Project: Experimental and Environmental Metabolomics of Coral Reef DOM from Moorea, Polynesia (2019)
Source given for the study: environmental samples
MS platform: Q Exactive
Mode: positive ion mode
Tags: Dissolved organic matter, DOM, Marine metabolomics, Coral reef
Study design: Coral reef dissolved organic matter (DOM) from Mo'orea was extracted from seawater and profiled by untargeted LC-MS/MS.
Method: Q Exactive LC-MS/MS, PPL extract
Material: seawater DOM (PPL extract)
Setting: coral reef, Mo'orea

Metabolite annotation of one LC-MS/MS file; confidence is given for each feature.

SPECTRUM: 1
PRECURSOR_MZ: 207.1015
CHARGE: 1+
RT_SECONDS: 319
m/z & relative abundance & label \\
105.0698 & 8 & C8H9+ \\
133.1011 & 62 &  \\
143.0856 & 3 &  \\
147.1169 & 3 &  \\
161.0961 & 100 & C11H13O+ \\
189.1272 & 3 &  \\
207.1014 & 27 & C12H15O3+ precursor \\
Annotation: Ion formula C12H15O3+; adduct and structure open.

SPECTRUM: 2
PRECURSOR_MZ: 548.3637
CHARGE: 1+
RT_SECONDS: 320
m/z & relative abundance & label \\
81.0701 & 15 & C6H9+ \\
83.0857 & 3 &  \\
87.0442 & 17 & C4H7O2+ \\
89.0598 & 100 & C4H9O2+ \\
99.0805 & 29 & C6H11O+ \\
103.0754 & 3 &  \\
131.0704 & 4 & C6H11O3+ \\
133.0860 & 77 &  \\
143.1068 & 20 & C8H15O2+ \\
151.0966 & 4 & C6H15O4+ \\
177.1122 & 16 & C8H17O4+ \\
187.1331 & 10 & C10H19O3+ \\
195.1229 & 5 & C8H19O5+ \\
231.1593 & 6 & C12H23O4+ \\
239.1489 & 4 &  \\
531.3376 & 11 & C24H51O12+ \\
Annotation: C24H54NO12+; most likely C24H50O12 as [M+NH4]+. No structure assigned. Likely class: Organooxygen compounds.

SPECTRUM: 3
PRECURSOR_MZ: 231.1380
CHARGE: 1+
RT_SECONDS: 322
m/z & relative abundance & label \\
81.0700 & 12 & C6H9+ \\
89.0598 & 25 &  \\
93.0700 & 11 & C7H9+ \\
95.0492 & 8 & C6H7O+ \\
95.0855 & 10 & C7H11+ \\
97.0284 & 79 & C5H5O2+ \\
97.0647 & 7 & C6H9O+ \\
99.0440 & 9 & C5H7O2+ \\
105.0699 & 9 & C8H9+ \\
107.0856 & 20 & C8H11+ \\
109.0649 & 16 & C7H9O+ \\
109.1012 & 9 & C8H13+ \\
111.0803 & 7 & C7H11O+ \\
117.0910 & 100 & C6H13O2+ \\
119.0856 & 8 & C9H11+ \\
121.1010 & 7 &  \\
123.0803 & 8 &  \\
131.0856 & 13 & C10H11+ \\
135.0804 & 9 & C9H11O+ \\
141.0547 & 12 &  \\
143.0855 & 10 & C11H11+ \\
145.1012 & 11 & C11H13+ \\
149.0961 & 19 & C10H13O+ \\
153.0911 & 6 & C9H13O2+ \\
157.1011 & 9 & C12H13+ \\
171.0797 & 6 & C12H11O+ \\
171.1167 & 20 & C13H15+ \\
173.0962 & 25 & C12H13O+ \\
175.1114 & 6 & C12H15O+ \\
181.0861 & 6 &  \\
185.1319 & 9 & C14H17+ \\
189.1274 & 24 & C13H17O+ \\
195.1377 & 6 &  \\
213.0915 & 6 &  \\
213.1277 & 23 & C15H17O+ \\
231.1381 & 67 & C15H19O2+ precursor \\
Annotation: Ion formula C15H19O2+; adduct and structure open.

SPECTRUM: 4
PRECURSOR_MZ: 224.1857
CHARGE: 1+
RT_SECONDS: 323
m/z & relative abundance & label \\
83.0857 & 6 & C6H11+ \\
89.0598 & 100 & C4H9O2+ from *CCOCCO \\
101.0961 & 12 & C6H13O+ from *CCOCCCC \\
107.0703 & 4 &  \\
133.0860 & 35 &  \\
145.1223 & 15 & C8H17O2+ from *CCOCCOCCCC \\
151.0966 & 37 & C6H15O4+ from *OCCOCCOCCO \\
207.1592 & 36 & C10H23O4+ \\
Annotation: Best structure, with high confidence: Triethylene glycol monobutyl ether, CCCCOCCOCCOCCO (C10H22O4, [M+NH4]+). Likely class: Organooxygen compounds.
Structure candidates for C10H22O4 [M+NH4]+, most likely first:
96% Triethylene glycol monobutyl ether, CCCCOCCOCCOCCO
4% something else

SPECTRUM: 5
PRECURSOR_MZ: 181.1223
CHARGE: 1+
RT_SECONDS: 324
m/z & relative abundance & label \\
79.0544 & 3 &  \\
93.0699 & 13 & C7H9+ \\
95.0492 & 10 & C6H7O+ \\
99.0441 & 100 & C5H7O2+ \\
105.0699 & 3 &  \\
107.0855 & 10 & C8H11+ \\
109.0648 & 5 & C7H9O+ \\
119.0856 & 6 & C9H11+ \\
121.0649 & 5 & C8H9O+ \\
121.1012 & 58 &  \\
123.0440 & 54 & C7H7O2+ \\
123.0804 & 20 &  \\
135.0805 & 9 & C9H11O+ \\
135.1168 & 11 & C10H15+ \\
139.0754 & 5 & C8H11O2+ \\
145.1012 & 8 & C11H13+ \\
163.0754 & 6 &  \\
163.1118 & 20 & C11H15O+ \\
181.1222 & 25 & C11H17O2+ precursor \\
Annotation: Ion formula C11H17O2+; adduct and structure open.

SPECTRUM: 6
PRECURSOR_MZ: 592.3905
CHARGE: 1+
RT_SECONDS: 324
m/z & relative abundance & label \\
81.0701 & 6 & C6H9+ \\
87.0442 & 15 & C4H7O2+ \\
89.0598 & 100 & C4H9O2+ \\
99.0805 & 24 & C6H11O+ \\
103.0754 & 16 & C5H11O2+ \\
131.0704 & 5 & C6H11O3+ \\
133.0860 & 71 &  \\
143.1069 & 6 & C8H15O2+ \\
147.1017 & 4 & C7H15O3+ \\
177.1122 & 16 & C8H17O4+ \\
195.1227 & 3 &  \\
239.1486 & 4 & C10H23O6+ \\
283.1754 & 4 & C12H27O7+ \\
575.3644 & 13 & C26H55O13+ \\
Annotation: C26H58NO13+; most likely C26H54O13 as [M+NH4]+. No structure assigned. Likely class: Organooxygen compounds.

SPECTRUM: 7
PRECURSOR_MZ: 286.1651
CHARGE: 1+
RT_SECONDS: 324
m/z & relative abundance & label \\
81.0700 & 3 &  \\
95.0491 & 4 &  \\
95.0855 & 5 & C7H11+ \\
97.0648 & 7 & C6H9O+ \\
99.0440 & 6 & C5H7O2+ \\
101.0597 & 19 & C5H9O2+ \\
107.0855 & 3 &  \\
109.0648 & 4 &  \\
111.0805 & 9 & C7H11O+ \\
113.0597 & 9 & C6H9O2+ \\
123.0804 & 8 &  \\
125.0597 & 95 & C7H9O2+ \\
127.0753 & 31 & C7H11O2+ \\
129.0546 & 8 & C6H9O3+ \\
135.0804 & 4 &  \\
139.0753 & 12 & C8H11O2+ \\
141.0910 & 4 & C8H13O2+ \\
145.1013 & 3 &  \\
163.1117 & 4 & C11H15O+ \\
173.0961 & 4 & C12H13O+ \\
181.1223 & 3 &  \\
187.1116 & 7 & C13H15O+ \\
191.1067 & 7 & C12H15O2+ \\
205.1223 & 13 & C13H17O2+ \\
209.1172 & 42 & C12H17O3+ \\
215.1069 & 11 & C14H15O2+ \\
215.1419 & 3 &  \\
223.1328 & 4 &  \\
233.1174 & 17 & C14H17O3+ \\
233.1531 & 8 &  \\
251.1279 & 88 & C14H19O4+ \\
251.1639 & 6 &  \\
269.1384 & 100 & C14H21O5+ \\
Annotation: C14H24NO5+; most likely C14H20O5 as [M+NH4]+. No structure assigned.
Structure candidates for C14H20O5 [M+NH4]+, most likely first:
47% CC1(C2CCC(C3(C)CCC(=O)O3)O2)CCC(=O)O1
53% something else

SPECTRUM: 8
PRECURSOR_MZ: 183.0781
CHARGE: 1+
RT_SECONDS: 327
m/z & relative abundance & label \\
98.9841 & 100 & H4O4P+ \\
127.0153 & 35 & C2H8O4P+ \\
155.0466 & 11 & C4H12O4P+ \\
Annotation: Best structure, with high confidence: Triethyl phosphate, CCOP(=O)(OCC)OCC (C6H15O4P, [M+H]+). Likely class: Organic phosphoric acids and derivatives.
Structure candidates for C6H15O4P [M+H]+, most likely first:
98% Triethyl phosphate, CCOP(=O)(OCC)OCC
2% something else

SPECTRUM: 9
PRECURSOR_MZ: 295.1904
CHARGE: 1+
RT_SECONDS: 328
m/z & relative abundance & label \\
93.0699 & 50 & C7H9+ \\
95.0491 & 24 & C6H7O+ \\
95.0855 & 68 & C7H11+ \\
97.0648 & 22 & C6H9O+ \\
99.0440 & 100 & C5H7O2+ \\
99.0804 & 39 & C6H11O+ \\
105.0699 & 23 & C8H9+ \\
107.0855 & 66 & C8H11+ \\
109.0648 & 81 & C7H9O+ \\
111.0804 & 37 & C7H11O+ \\
119.0855 & 41 & C9H11+ \\
123.0804 & 61 &  \\
125.0961 & 91 & C8H13O+ \\
127.0753 & 26 & C7H11O2+ \\
131.0855 & 22 & C10H11+ \\
133.1011 & 33 &  \\
135.0804 & 99 & C9H11O+ \\
137.0961 & 41 & C9H13O+ \\
141.0909 & 22 & C8H13O2+ \\
149.0961 & 43 & C10H13O+ \\
153.0910 & 39 & C9H13O2+ \\
157.1012 & 34 & C12H13+ \\
159.1168 & 76 & C12H15+ \\
161.0961 & 25 & C11H13O+ \\
165.0910 & 28 & C10H13O2+ \\
167.1067 & 32 & C10H15O2+ \\
175.1117 & 30 & C12H15O+ \\
177.1273 & 30 & C12H17O+ \\
193.1222 & 39 & C12H17O2+ \\
199.1480 & 38 & C15H19+ \\
201.1272 & 51 & C14H17O+ \\
211.1328 & 41 & C12H19O3+ \\
217.1586 & 22 & C15H21O+ \\
219.1379 & 26 & C14H19O2+ \\
259.1691 & 31 & C17H23O2+ \\
277.1798 & 34 & C17H25O3+ \\
Annotation: Ion formula C17H27O4+; adduct and structure open.

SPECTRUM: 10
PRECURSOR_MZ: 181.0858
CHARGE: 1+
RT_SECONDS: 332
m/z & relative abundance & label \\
83.0492 & 3 & C5H7O+ \\
93.0699 & 4 & C7H9+ \\
95.0491 & 16 & C6H7O+ \\
99.0440 & 8 & C5H7O2+ \\
107.0855 & 3 & C8H11+ \\
121.0648 & 3 &  \\
121.1012 & 7 &  \\
123.0440 & 100 & C7H7O2+ \\
123.0803 & 17 &  \\
135.0804 & 4 & C9H11O+ \\
139.0753 & 6 & C8H11O2+ \\
163.0753 & 5 & C10H11O2+ \\
163.1116 & 3 &  \\
181.0858 & 21 & C10H13O3+ precursor \\
Annotation: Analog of Vanillin (COc1cc(C=O)ccc1O); mass difference +28.0313, +C2H4. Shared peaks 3, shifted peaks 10. That gives C10H12O3 ([M+H]+). The link is tentative.

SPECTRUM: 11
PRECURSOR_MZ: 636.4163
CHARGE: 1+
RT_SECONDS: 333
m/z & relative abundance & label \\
81.0701 & 6 & C6H9+ \\
87.0442 & 15 & C4H7O2+ \\
89.0598 & 100 & C4H9O2+ \\
99.0805 & 22 & C6H11O+ \\
103.0754 & 7 & C5H11O2+ \\
113.0960 & 4 &  \\
131.0703 & 4 & C6H11O3+ \\
133.0859 & 66 &  \\
143.1067 & 6 & C8H15O2+ \\
177.1122 & 15 & C8H17O4+ \\
195.1227 & 3 &  \\
239.1490 & 4 &  \\
283.1753 & 4 &  \\
619.3896 & 10 & C28H59O14+ \\
Annotation: C28H62NO14+; most likely C28H58O14 as [M+NH4]+. No structure assigned.

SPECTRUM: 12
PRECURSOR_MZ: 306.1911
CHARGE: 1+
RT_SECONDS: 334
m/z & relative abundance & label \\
81.0700 & 7 & C6H9+ \\
89.0598 & 16 & C4H9O2+ \\
95.0491 & 33 & C6H7O+ \\
109.0648 & 6 & C7H9O+ \\
117.0910 & 9 & C6H13O2+ \\
127.0753 & 10 & C7H11O2+ \\
135.1015 & 100 & C6H15O3+ \\
137.0597 & 4 &  \\
155.0703 & 35 & C8H11O3+ \\
Annotation: C14H28NO6+; most likely C14H24O6 as [M+NH4]+. No structure assigned.

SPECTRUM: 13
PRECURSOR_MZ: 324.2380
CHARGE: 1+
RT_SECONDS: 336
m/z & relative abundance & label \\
97.0648 & 24 & C6H9O+ \\
115.0753 & 100 & C6H11O2+ \\
117.0910 & 17 & C6H13O2+ \\
173.1174 & 4 & C9H17O3+ \\
175.1330 & 3 &  \\
Annotation: C15H34NO6+; most likely C15H30O6 as [M+NH4]+. No structure assigned.

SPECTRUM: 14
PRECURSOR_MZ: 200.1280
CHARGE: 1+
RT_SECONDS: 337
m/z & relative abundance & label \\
89.0597 & 34 & C4H9O2+ \\
91.0542 & 4 & C7H7+ \\
93.0699 & 17 & C7H9+ \\
95.0491 & 20 & C6H7O+ \\
121.0647 & 100 & C8H9O+ \\
139.0753 & 3 &  \\
165.0910 & 17 & C10H13O2+ \\
183.1015 & 24 & C10H15O3+ \\
Annotation: Ion formula C10H18NO3+; adduct and structure open.

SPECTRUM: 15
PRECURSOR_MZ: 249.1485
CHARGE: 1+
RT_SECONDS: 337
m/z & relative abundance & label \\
81.0700 & 7 & C6H9+ \\
93.0699 & 9 & C7H9+ \\
95.0491 & 12 & C6H7O+ \\
97.0648 & 12 & C6H9O+ \\
99.0440 & 14 & C5H7O2+ \\
105.0699 & 10 & C8H9+ \\
107.0855 & 14 & C8H11+ \\
109.0648 & 14 & C7H9O+ \\
111.0440 & 16 & C6H7O2+ \\
115.0753 & 17 & C6H11O2+ \\
119.0855 & 11 & C9H11+ \\
121.0647 & 12 & C8H9O+ \\
123.0803 & 10 &  \\
125.0597 & 7 & C7H9O2+ \\
131.0854 & 16 & C10H11+ \\
133.1012 & 8 &  \\
135.0803 & 10 & C9H11O+ \\
143.0855 & 10 & C11H11+ \\
145.1011 & 21 & C11H13+ \\
147.0804 & 9 & C10H11O+ \\
149.0961 & 20 & C10H13O+ \\
157.1010 & 7 & C12H13+ \\
161.0960 & 13 & C11H13O+ \\
161.1324 & 8 & C12H17+ \\
171.1168 & 13 & C13H15+ \\
173.0961 & 61 & C12H13O+ \\
175.0752 & 8 & C11H11O2+ \\
185.1322 & 10 & C14H17+ \\
188.9732 & 11 &  \\
189.0908 & 10 & C12H13O2+ \\
189.1273 & 30 & C13H17O+ \\
191.1065 & 24 & C12H15O2+ \\
203.1430 & 21 & C14H19O+ \\
213.1273 & 13 & C15H17O+ \\
231.1378 & 100 & C15H19O2+ \\
249.1480 & 70 & C15H21O3+ precursor \\
Annotation: Ion formula C15H21O3+; adduct and structure open. Likely class: Prenol lipids.

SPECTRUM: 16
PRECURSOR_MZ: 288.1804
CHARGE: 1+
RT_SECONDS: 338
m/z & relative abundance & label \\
111.0804 & 15 & C7H11O+ \\
153.0910 & 100 & C9H13O2+ \\
171.1015 & 45 & C9H15O3+ \\
Annotation: C14H26NO5+; most likely C14H22O5 as [M+NH4]+. No structure assigned.

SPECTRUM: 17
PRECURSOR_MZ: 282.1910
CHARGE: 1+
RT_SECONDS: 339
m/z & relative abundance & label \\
87.0441 & 8 & C4H7O2+ \\
89.0597 & 12 & C4H9O2+ \\
103.0753 & 12 & C5H11O2+ \\
117.0909 & 100 & C6H13O2+ \\
175.0965 & 7 &  \\
Annotation: C12H28NO6+; most likely C12H24O6 as [M+NH4]+. No structure assigned.
Structure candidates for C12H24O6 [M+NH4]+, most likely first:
10% CCOCCOCCOCCOCCOCC=O
4% 2-ethoxyethyl 2-[2-(2-ethoxyethoxy)ethoxy]acetate, CCOCCOCCOCC(=O)OCCOCC
86% something else

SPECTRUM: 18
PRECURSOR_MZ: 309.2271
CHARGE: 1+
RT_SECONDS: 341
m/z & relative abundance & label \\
81.0701 & 14 & C6H9+ \\
85.0649 & 16 & C5H9O+ \\
93.0699 & 24 & C7H9+ \\
95.0492 & 22 & C6H7O+ \\
95.0856 & 15 & C7H11+ \\
97.0648 & 29 & C6H9O+ \\
99.0441 & 36 & C5H7O2+ \\
105.0698 & 14 & C8H9+ \\
107.0855 & 20 & C8H11+ \\
109.0648 & 57 & C7H9O+ \\
111.0805 & 15 & C7H11O+ \\
117.0910 & 100 & C6H13O2+ \\
119.0855 & 15 & C9H11+ \\
121.0648 & 25 & C8H9O+ \\
122.0727 & 15 & C8H10O+• \\
123.0805 & 28 &  \\
125.0597 & 38 & C7H9O2+ \\
127.0753 & 17 & C7H11O2+ \\
135.0805 & 31 & C9H11O+ \\
139.0753 & 17 & C8H11O2+ \\
145.1012 & 17 & C11H13+ \\
147.0804 & 14 & C10H11O+ \\
149.0962 & 20 & C10H13O+ \\
151.0754 & 16 & C9H11O2+ \\
153.0910 & 15 & C9H13O2+ \\
163.0754 & 21 &  \\
165.0909 & 15 & C10H13O2+ \\
173.0963 & 17 &  \\
175.1329 & 19 & C9H19O3+ \\
181.0861 & 23 &  \\
182.0939 & 22 &  \\
191.1064 & 14 &  \\
213.1276 & 14 &  \\
231.1380 & 14 &  \\
273.1487 & 27 &  \\
291.1595 & 28 &  \\
Annotation: C15H33O6+; most likely C15H32O6 as [M+H]+. No structure assigned.
